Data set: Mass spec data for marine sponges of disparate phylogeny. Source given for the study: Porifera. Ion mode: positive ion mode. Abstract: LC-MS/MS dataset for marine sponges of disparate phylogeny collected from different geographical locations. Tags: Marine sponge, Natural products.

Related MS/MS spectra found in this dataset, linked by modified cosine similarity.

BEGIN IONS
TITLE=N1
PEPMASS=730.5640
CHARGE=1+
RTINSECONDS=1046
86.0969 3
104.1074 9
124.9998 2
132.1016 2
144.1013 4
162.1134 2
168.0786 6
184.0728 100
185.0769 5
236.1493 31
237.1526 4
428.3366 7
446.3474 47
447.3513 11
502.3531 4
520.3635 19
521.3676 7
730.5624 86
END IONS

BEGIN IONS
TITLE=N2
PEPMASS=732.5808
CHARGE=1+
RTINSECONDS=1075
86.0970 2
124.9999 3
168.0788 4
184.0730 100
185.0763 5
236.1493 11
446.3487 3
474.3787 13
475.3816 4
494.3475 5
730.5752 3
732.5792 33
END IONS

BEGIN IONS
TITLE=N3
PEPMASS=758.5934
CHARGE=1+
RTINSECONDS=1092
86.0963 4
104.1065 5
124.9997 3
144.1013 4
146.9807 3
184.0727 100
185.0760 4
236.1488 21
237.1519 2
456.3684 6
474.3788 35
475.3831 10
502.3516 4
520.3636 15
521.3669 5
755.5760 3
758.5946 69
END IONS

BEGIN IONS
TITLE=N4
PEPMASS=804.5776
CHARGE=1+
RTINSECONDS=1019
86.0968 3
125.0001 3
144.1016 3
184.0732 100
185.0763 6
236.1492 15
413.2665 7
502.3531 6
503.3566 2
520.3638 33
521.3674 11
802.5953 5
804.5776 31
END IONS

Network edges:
N3 vs N1: delta m/z 28.0295, +C2H4
N4 vs N1: delta m/z 74.0136, +C6H2
N3 vs N2: delta m/z 26.0126, +C2H2

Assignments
N1: DGTS 34:5, C44H75NO7, [M+H]+; DGTS or DGTA betaine lipid by its class-specific fragments.
N3: Lipid: DGTS 36:5 (C46H79NO7, [M+H]+).
N4: Lipid: DGTS 40:10 (C50H77NO7, [M+H]+).
N2: Fragment formulas: 494.3475 C28H48NO6+, 474.3787 C26H52NO6+, 236.1493 C10H22NO5+. [M+H]+ of DGTS 34:4, C44H77NO7 (rule-based lipid annotation).
